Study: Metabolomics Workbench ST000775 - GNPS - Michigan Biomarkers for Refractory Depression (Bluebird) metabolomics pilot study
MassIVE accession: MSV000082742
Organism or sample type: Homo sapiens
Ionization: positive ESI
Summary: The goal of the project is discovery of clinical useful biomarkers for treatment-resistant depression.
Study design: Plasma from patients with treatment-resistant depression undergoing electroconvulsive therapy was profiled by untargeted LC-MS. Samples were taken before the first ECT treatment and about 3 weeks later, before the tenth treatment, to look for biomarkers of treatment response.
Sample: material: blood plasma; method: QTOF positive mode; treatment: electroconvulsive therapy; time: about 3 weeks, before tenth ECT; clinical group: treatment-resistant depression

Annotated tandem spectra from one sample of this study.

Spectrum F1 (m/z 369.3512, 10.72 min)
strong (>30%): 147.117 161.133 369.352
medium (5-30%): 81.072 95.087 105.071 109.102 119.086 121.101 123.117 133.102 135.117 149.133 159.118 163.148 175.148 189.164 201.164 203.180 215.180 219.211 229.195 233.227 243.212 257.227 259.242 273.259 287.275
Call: The ion is C27H45+. Likely class: Steroids and steroid derivatives.

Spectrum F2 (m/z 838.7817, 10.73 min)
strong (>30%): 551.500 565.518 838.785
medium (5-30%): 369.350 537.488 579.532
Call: Lipid: TG 49:0 (C52H100O6, [M+NH4]+).

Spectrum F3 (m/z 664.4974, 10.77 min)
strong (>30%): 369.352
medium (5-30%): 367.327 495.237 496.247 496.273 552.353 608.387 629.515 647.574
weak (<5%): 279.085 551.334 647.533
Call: Unassigned.

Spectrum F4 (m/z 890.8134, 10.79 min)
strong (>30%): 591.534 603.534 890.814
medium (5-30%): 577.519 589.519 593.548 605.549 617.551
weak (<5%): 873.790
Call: [M+NH4]+ of TG 53:2, C56H104O6 (rule-based lipid annotation).

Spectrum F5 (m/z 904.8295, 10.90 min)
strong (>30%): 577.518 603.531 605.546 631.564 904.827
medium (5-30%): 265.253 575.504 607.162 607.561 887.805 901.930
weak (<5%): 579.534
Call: triacylglycerol; TG 54:2; C57H106O6; [M+NH4]+. Sum composition; the individual chains are not resolved.

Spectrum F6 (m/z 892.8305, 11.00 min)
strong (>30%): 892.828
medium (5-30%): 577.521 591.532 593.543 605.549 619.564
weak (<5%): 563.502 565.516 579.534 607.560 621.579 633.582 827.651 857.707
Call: Peaks explained: 619.564 C40H75O4+, 605.549 C39H73O4+, 591.532 C38H71O4+, 577.521 C37H69O4+. The ion is C56H110NO6+. Likely class: Glycerolipids.

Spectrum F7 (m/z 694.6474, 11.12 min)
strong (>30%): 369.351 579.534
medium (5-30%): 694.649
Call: Level 3: CE 20:2 | C47H80O2 | [M+NH4]+.

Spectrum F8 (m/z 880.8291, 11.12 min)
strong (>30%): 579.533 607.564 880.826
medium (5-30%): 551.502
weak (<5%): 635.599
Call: Main product ions: 607.564 C39H75O4+, 579.533 C37H71O4+, 551.502 C35H67O4+. triacylglycerol; TG 52:0; C55H106O6; [M+NH4]+.

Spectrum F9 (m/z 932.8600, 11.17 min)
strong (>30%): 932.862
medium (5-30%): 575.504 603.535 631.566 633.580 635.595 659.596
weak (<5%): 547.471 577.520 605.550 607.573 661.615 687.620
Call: Lipid: TG 56:2 (C59H110O6, [M+NH4]+).

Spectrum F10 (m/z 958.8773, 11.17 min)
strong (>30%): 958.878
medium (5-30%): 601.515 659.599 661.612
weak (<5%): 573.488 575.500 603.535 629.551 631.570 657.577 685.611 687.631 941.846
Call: triacylglycerol; TG 58:3; C61H112O6; [M+NH4]+.

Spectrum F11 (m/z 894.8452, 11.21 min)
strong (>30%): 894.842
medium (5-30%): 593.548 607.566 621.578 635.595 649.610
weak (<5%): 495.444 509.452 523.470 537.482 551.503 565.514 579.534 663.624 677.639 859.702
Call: Level 3: TG 53:0 | C56H108O6 | [M+NH4]+.

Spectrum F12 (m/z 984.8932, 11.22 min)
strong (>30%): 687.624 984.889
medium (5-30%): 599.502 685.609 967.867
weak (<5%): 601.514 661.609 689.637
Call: Main product ions: 967.867 C63H115O6+, 599.502 C39H67O4+. Lipid: TG 60:4 (C63H114O6, [M+NH4]+).

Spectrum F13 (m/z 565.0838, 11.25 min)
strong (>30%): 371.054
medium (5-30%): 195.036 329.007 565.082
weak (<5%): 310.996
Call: Unassigned.

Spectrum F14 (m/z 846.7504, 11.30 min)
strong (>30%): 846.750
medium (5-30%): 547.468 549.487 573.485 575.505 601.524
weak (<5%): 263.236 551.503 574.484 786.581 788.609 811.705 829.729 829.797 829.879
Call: Fragment formulas: 829.729 C53H97O6+, 601.524 C39H69O4+, 575.505 C37H67O4+, 549.487 C35H65O4+. Level 3: TG 50:3 | C53H96O6 | [M+NH4]+.

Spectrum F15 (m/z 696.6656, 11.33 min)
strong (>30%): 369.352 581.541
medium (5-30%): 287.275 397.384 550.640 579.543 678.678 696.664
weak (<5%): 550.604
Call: [M+NH4]+ of CE 20:1, C47H82O2 (rule-based lipid annotation). The chain is known only by its carbons and double bonds.

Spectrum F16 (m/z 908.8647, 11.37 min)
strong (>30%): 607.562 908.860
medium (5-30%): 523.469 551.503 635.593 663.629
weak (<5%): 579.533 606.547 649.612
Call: triacylglycerol; TG 54:0; C57H110O6; [M+NH4]+.

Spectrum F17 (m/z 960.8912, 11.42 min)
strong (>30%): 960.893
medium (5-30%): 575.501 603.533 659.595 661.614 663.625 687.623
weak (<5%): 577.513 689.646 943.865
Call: Lipid: TG 58:2 (C61H114O6, [M+NH4]+).

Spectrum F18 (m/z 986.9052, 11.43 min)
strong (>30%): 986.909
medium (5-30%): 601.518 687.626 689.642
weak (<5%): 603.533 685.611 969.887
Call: Lipid: TG 60:3 (C63H116O6, [M+NH4]+).

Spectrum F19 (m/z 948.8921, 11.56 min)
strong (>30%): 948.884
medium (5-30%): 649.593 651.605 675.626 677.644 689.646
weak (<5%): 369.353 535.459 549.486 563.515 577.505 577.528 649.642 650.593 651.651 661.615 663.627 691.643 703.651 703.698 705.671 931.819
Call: [M+NH4]+ of TG 57:1, C60H114O6 (rule-based lipid annotation). Only the total of carbons and double bonds is known.

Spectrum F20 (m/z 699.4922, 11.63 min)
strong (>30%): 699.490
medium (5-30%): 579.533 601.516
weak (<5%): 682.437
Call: C37H73NaO8P+; most likely C37H73O8P as [M+Na]+. No structure assigned. Likely class: Glycerophospholipids.

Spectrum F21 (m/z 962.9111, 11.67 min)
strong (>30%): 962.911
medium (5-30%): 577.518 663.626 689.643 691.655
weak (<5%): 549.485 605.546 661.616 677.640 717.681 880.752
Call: Assigned ions: 689.643 C45H85O4+, 663.626 C43H83O4+, 577.518 C37H69O4+. Level 3: TG 58:1 | C61H116O6 | [M+NH4]+.

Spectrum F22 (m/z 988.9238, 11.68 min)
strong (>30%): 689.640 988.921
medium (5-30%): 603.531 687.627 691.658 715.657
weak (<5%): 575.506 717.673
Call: Fragments: 717.673 C47H89O4+, 715.657 C47H87O4+, 691.658 C45H87O4+, 687.627 C45H83O4+, 575.506 C37H67O4+. triacylglycerol; TG 60:2; C63H118O6; [M+NH4]+.
